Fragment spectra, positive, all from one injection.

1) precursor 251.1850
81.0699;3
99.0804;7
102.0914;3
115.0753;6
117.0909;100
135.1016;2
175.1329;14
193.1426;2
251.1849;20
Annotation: C12H27O5+; most likely C12H26O5 as [M+H]+. No structure assigned. Class: Organooxygen compounds. tR 2.3 min.
Possible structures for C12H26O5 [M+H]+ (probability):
  0.29 CC(O)COCC(C)OC(C)COCC(C)O
  0.18 Tetrapropylene glycol, CC(O)COC(C)COC(C)COC(C)CO
  0.17 CC(O)COC(C)COCC(C)OCC(C)O
  0.09 1-[2-[2-(2-hydroxypropoxy)propoxy]propoxy]propan-2-ol, CC(O)COCC(C)OCC(C)OCC(C)O
  0.09 3-[3-[3-(3-hydroxypropoxy)propoxy]propoxy]propan-1-ol, OCCCOCCCOCCCOCCCO
  0.18 none of these

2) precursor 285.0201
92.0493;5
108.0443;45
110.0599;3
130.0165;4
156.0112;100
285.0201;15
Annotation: Sulfachloropyridazine, C10H9ClN4O2S, [M+H]+, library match (level 2). SMILES Nc1ccc(S(=O)(=O)Nc2ccc(Cl)nn2)cc1. tR 2.4 min.

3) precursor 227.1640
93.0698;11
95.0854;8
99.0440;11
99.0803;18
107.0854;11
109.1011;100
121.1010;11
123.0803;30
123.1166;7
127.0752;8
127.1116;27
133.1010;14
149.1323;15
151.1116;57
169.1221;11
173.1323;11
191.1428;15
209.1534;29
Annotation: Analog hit: 7-methylidene-10-oxo-4-propan-2-ylundec-5-enoic acid | C=C(C=CC(CCC(=O)O)C(C)C)CCC(C)=O | [M+H]+ | delta -26.0157 | -C2H2. Formula C13H22O3, [M+H]+. The formula is firmer than the structure. tR 2.4 min.

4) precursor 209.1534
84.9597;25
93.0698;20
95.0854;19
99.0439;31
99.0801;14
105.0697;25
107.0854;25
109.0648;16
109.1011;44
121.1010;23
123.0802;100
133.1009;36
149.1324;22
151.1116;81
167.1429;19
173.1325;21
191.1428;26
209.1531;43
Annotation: Ion formula C13H21O2+; adduct and structure open. Possibly an in-source product of scan 3. tR 2.4 min.

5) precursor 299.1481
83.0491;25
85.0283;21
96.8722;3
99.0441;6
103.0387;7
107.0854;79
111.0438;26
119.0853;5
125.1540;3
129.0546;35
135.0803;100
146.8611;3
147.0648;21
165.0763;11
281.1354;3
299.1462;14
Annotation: C15H23O6+; most likely C15H22O6 as [M+H]+. No structure assigned. tR 2.4 min.
Possible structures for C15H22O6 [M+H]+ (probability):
  0.09 Cc1ccc(C2OCC(O)C(C(O)C(O)CO)O2)cc1C
  0.08 Cc1ccc(C2OC(CO)C(O)C(C(O)CO)O2)cc1C
  0.06 Cc1ccc(C2OCC(O)C(C(O)C(O)CO)O2)c(C)c1
  0.77 none of these

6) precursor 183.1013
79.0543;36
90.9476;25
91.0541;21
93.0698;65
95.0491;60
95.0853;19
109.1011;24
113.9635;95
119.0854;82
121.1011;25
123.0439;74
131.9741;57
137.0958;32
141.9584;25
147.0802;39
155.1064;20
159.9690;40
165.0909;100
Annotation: Ion formula C10H15O3+; adduct and structure open. tR 2.5 min.

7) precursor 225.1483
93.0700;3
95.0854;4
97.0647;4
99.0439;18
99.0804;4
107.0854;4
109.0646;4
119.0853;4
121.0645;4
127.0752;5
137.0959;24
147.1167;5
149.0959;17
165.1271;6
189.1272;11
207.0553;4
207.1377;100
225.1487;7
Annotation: Ion formula C13H21O3+; adduct and structure open. tR 2.5 min.

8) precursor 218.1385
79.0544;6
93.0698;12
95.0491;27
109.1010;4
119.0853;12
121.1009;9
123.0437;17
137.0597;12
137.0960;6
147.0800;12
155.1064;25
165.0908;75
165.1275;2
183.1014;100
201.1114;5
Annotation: Ion formula C10H20NO4+; adduct and structure open. tR 2.5 min.

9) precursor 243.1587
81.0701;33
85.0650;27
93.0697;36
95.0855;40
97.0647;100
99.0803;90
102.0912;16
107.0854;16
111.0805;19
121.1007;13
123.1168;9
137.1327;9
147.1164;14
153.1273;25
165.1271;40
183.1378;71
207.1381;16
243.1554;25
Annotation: C13H23O4+; most likely C13H22O4 as [M+H]+. No structure assigned. tR 2.6 min.

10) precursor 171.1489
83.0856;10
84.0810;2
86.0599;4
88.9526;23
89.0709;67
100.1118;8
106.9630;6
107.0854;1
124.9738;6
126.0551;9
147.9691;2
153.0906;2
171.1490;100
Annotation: C9H19N2O+; most likely C9H18N2O as [M+H]+. No structure assigned. tR 2.6 min.
Possible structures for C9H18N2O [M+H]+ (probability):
  0.14 2-amino-N-cyclohexylpropanamide, CC(N)C(=O)NC1CCCCC1
  0.06 1-Cyclohexyl-3-ethylurea, CCNC(=O)NC1CCCCC1
  0.80 none of these

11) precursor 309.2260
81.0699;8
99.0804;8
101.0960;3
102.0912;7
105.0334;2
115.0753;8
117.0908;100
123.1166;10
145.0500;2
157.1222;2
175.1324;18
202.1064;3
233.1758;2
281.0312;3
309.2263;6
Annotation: C15H33O6+; most likely C15H32O6 as [M+H]+. No structure assigned. tR 2.7 min.
Possible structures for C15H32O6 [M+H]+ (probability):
  0.20 PPG (5), CC(O)COC(C)COC(C)COC(C)COC(C)CO
  0.10 OCCCOCCCOCCCOCCCOCCCO
  0.08 CC(O)COCC(C)OC(C)COCC(C)OC(C)CO
  0.05 CC(O)COC(C)COCC(C)OCC(C)OCC(C)O
  0.03 CC(O)COCC(C)OCC(C)OCC(C)OCC(C)O (in silico)
  0.54 none of these

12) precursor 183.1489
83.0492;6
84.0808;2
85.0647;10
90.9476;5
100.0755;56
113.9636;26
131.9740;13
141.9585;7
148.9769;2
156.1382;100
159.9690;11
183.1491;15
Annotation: C10H19N2O+; most likely C10H18N2O as [M+H]+. No structure assigned. tR 2.7 min.

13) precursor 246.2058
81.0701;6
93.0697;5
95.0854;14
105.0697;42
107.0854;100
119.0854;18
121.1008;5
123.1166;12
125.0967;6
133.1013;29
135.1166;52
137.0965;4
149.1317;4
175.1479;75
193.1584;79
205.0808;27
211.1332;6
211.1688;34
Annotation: C13H28NO3+; most likely C13H24O3 as [M+NH4]+. No structure assigned. tR 2.8 min.

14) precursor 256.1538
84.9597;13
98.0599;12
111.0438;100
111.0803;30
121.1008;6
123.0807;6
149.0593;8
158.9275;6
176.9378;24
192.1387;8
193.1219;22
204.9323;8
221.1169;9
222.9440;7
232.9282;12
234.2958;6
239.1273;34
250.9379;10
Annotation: C13H22NO4+; most likely C13H18O4 as [M+NH4]+. No structure assigned. tR 2.8 min.

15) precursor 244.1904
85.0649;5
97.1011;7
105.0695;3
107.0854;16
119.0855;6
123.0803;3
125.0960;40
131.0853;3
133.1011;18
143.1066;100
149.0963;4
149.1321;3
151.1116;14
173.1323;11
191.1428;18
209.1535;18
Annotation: C13H26NO3+; most likely C13H22O3 as [M+NH4]+. No structure assigned. tR 2.8 min.

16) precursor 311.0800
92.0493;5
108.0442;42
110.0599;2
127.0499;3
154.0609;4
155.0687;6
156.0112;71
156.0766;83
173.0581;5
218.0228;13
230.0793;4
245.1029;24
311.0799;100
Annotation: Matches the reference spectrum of Sulfadimethoxine. Formula C12H14N4O4S, ion [M+H]+, structure COc1cc(NS(=O)(=O)c2ccc(N)cc2)nc(OC)n1. tR 2.9 min.

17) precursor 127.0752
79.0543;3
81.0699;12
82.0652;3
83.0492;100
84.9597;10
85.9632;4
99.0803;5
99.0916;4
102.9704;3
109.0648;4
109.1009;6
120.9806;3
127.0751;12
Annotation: Ion formula C7H11O2+; adduct and structure open. tR 2.9 min.
Possible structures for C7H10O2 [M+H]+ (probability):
  0.12 5-methyl-3-oxohex-4-enal, CC(C)=CC(=O)CC=O
  0.08 ethenyl 3-methylbut-2-enoate, C=COC(=O)C=C(C)C
  0.80 none of these

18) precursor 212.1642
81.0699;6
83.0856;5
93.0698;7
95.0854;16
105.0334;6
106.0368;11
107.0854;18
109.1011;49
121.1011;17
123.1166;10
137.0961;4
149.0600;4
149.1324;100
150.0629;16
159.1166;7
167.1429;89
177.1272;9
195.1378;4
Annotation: Ion formula C12H22NO2+; adduct and structure open. tR 3.0 min.

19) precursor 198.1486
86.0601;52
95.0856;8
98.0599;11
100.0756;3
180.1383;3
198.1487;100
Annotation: Ion formula C11H20NO2+; adduct and structure open. Class: Pyrrolidines. tR 3.1 min.

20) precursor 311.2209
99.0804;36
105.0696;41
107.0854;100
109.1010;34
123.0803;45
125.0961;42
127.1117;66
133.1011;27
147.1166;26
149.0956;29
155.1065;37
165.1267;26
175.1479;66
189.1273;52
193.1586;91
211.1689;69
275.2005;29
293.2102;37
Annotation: Ion formula C18H31O4+; adduct and structure open. tR 3.1 min.

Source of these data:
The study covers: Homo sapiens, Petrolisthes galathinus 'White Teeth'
MS platform: Q Exactive
Extract: methanol-water (1:1)
Method: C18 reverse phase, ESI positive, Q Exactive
Dataset: phase2 1000 teeth
Keywords: Teeth, Stains
